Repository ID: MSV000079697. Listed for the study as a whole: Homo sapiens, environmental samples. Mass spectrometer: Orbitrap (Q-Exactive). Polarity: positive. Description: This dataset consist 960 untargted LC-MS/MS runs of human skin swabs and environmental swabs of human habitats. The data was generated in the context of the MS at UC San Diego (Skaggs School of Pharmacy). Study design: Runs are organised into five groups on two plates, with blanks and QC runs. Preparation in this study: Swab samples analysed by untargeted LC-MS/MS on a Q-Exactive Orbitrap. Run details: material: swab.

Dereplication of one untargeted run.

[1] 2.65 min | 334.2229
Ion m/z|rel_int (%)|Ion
76.9088|4|
83.0503|4|
95.0872|25|
97.0654|44|C6H9O+
98.0739|6|
99.0457|24|
101.0613|35|
109.0660|5|C7H9O+
109.1024|7|C8H13+
111.0815|5|C7H11O+
113.0613|6|
115.0769|26|
121.1023|8|C9H13+
123.0807|100|C8H11O+
137.0887|4|
137.0979|22|
152.8487|4|
155.1083|7|
156.1035|5|C8H14NO2+
165.0933|4|
171.1031|6|C9H15O3+
180.1155|5|
197.1189|5|
Which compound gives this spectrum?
Ion formula C16H32NO6+; adduct and structure open. Another ion of the same compound would help confirm this. Confidence 0.95.

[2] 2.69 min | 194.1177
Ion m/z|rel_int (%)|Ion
89.0603|9|
107.0496|3|C7H7O+
113.9652|2|
133.0862|2|
135.0442|47|C8H7O2+
136.0476|5|
170.9751|2|
194.1176|100|C11H16NO2+ (precursor)
Which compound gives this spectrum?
Ion formula C11H16NO2+; adduct and structure open. Confidence 0.99.

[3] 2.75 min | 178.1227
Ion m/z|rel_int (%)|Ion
91.0547|13|C7H7+
119.0494|43|C8H7O+
120.0541|4|
121.0663|2|
121.1025|2|C9H13+
137.0961|4|C9H13O+
147.0443|3|
155.9767|2|
172.9547|2|
175.0301|2|
178.1226|100|C11H16NO+ (precursor)
What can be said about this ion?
Ion formula C11H16NO+; adduct and structure open. Confidence 1.00.

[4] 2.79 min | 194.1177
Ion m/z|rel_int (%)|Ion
89.0602|8|
93.0712|1|
107.0498|3|C7H7O+
113.9652|2|
133.0878|2|
135.0441|45|C8H7O2+
136.0475|5|
170.9758|1|
194.1176|100|C11H16NO2+ (precursor)
Identity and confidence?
Ion formula C11H16NO2+; adduct and structure open. Confidence 0.99.

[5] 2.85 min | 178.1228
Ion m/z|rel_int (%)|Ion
88.0228|2|
91.0548|13|C7H7+
119.0494|46|C8H7O+
119.0873|2|
120.0543|4|
121.0665|3|
121.1027|2|
133.0666|3|
137.0980|2|
147.0459|3|
149.0251|2|
155.9760|1|
161.0596|9|
172.9545|2|
175.0278|8|
178.1226|100|C11H16NO+ (precursor)
Best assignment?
Ion formula C11H16NO+; adduct and structure open. Confidence 1.00.

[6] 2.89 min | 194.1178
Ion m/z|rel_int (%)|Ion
89.0602|8|
107.0496|3|C7H7O+
133.0862|3|
135.0441|49|C8H7O2+
135.1187|2|
136.0475|5|
137.0978|2|
153.1274|2|
194.1176|100|C11H16NO2+ (precursor)
Annotation?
Ion formula C11H16NO2+; adduct and structure open. Confidence 0.99.

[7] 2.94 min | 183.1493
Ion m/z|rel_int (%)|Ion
85.0653|9|C5H9O+
100.0761|13|C5H10NO+
113.9639|5|
156.1382|100|C9H18NO+
157.1417|13|
183.1491|15|C10H19N2O+ (precursor)
Which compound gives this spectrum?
Ion C10H19N2O+, likely [M+H]+ of C10H18N2O; structure open. Confidence 0.99.

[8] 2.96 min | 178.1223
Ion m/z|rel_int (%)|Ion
88.0231|2|
91.0547|14|C7H7+
119.0494|47|C8H7O+
120.0542|5|
121.0664|2|
137.0981|2|
145.0767|2|
147.0461|2|
155.9769|2|
161.0621|2|
172.9548|2|
178.1227|100|C11H16NO+ (precursor)
What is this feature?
Ion formula C11H16NO+; adduct and structure open. Confidence 1.00.

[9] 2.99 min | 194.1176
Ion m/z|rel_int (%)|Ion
89.0602|10|
107.0494|4|C7H7O+
113.9652|2|
133.0863|3|
135.0441|51|C8H7O2+
136.0476|4|
194.1176|100|C11H16NO2+ (precursor)
Annotation?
Ion formula C11H16NO2+; adduct and structure open. Confidence 0.99.

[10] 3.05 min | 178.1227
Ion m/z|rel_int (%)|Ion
88.0231|2|
91.0547|13|C7H7+
105.0349|2|
119.0494|42|C8H7O+
119.0873|2|
120.0527|5|
121.1022|1|
147.0461|2|
155.9769|2|
161.0614|2|
172.9549|2|
178.1226|100|C11H16NO+ (precursor)
Best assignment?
Ion formula C11H16NO+; adduct and structure open. Confidence 1.00.

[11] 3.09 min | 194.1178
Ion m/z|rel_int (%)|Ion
89.0602|8|
107.0507|4|
109.9593|2|
113.9654|2|
133.0877|2|
135.0441|47|C8H7O2+
136.0475|5|
137.0978|2|
194.1176|100|C11H16NO2+ (precursor)
What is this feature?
Ion formula C11H16NO2+; adduct and structure open. Confidence 0.99.

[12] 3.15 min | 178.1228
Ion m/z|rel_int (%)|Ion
88.0230|2|
91.0547|12|C7H7+
105.0349|2|C7H5O+
119.0494|44|C8H7O+
120.0543|3|
121.0666|2|
121.1029|2|
147.0442|3|
155.9767|2|
172.9546|2|
178.1226|100|C11H16NO+ (precursor)
Annotation?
Ion formula C11H16NO+; adduct and structure open. Confidence 1.00.

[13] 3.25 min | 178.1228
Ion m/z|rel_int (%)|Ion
88.0230|2|
91.0547|12|C7H7+
105.0348|2|
119.0494|45|C8H7O+
120.0543|4|
121.1027|2|
133.1026|2|
147.0443|3|
161.0615|2|
172.9545|2|
178.1226|100|C11H16NO+ (precursor)
What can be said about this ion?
Ion formula C11H16NO+; adduct and structure open. Confidence 1.00.

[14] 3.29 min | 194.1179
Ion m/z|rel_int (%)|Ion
81.0712|1|
89.0602|8|
93.0713|2|
107.0495|3|C7H7O+
113.9654|3|
133.0876|2|
135.0442|48|C8H7O2+
135.1186|2|
136.0490|4|
194.1176|100|C11H16NO2+ (precursor)
What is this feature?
Ion formula C11H16NO2+; adduct and structure open. Confidence 0.99.

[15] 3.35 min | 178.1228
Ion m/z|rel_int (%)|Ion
88.0230|2|
91.0548|12|C7H7+
95.0866|1|
119.0494|41|C8H7O+
120.0542|5|
121.0655|1|
121.1029|2|
130.0115|2|
143.0197|3|
147.0457|2|
155.9767|2|
172.9547|2|
178.1227|100|C11H16NO+ (precursor)
Best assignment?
Ion formula C11H16NO+; adduct and structure open. Confidence 1.00.

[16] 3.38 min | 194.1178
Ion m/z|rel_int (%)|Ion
89.0603|8|
107.0496|3|C7H7O+
113.9638|3|
121.1018|2|C9H13+
131.9760|2|
133.0877|3|
135.0441|45|C8H7O2+
136.0475|5|
137.0979|3|
194.1176|100|C11H16NO2+ (precursor)
Identity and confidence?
Ion formula C11H16NO2+; adduct and structure open. Confidence 0.99.

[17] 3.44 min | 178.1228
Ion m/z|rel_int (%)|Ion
88.0231|2|
91.0557|14|
105.0349|2|
119.0494|43|C8H7O+
120.0527|4|
147.0459|2|
161.0623|2|
178.1226|100|C11H16NO+ (precursor)
What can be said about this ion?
Ion formula C11H16NO+; adduct and structure open. Confidence 1.00.

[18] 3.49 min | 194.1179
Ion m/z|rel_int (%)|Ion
89.0603|8|
107.0507|3|
109.9602|2|
113.9641|3|
121.1014|3|C9H13+
131.9761|2|
133.0877|2|
135.0442|48|C8H7O2+
136.0476|5|
137.0960|5|C9H13O+
163.0390|9|
194.1176|100|C11H16NO2+ (precursor)
Best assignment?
Ion formula C11H16NO2+; adduct and structure open. Confidence 0.99.

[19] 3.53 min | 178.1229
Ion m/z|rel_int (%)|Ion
88.0230|2|
91.0547|13|C7H7+
119.0494|46|C8H7O+
120.0542|5|
121.0666|2|
121.1027|2|
147.0457|2|
155.9769|2|
178.1226|100|C11H16NO+ (precursor)
Identity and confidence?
Ion formula C11H16NO+; adduct and structure open. Confidence 1.00.

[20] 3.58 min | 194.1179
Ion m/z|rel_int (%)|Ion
89.0602|9|
107.0496|3|C7H7O+
113.9640|3|
133.0862|2|
135.0441|52|C8H7O2+
136.0473|6|
194.1175|100|C11H16NO2+ (precursor)
Identity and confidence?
Ion formula C11H16NO2+; adduct and structure open. Confidence 0.99.

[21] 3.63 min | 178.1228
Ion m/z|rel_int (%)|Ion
88.0227|2|
91.0547|14|C7H7+
105.0714|2|
119.0494|51|C8H7O+
120.0542|5|
121.1028|2|
147.0461|2|
178.1226|100|C11H16NO+ (precursor)
Identity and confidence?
Ion formula C11H16NO+; adduct and structure open. Confidence 1.00.

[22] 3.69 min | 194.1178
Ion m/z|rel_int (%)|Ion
89.0611|8|
107.0495|4|C7H7O+
109.9604|2|
113.9653|4|
131.9760|2|
133.0649|3|C9H9O+
133.0877|2|
135.0442|56|C8H7O2+
136.0492|5|
194.1176|100|C11H16NO2+ (precursor)
Which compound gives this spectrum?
Ion formula C11H16NO2+; adduct and structure open. Confidence 0.99.
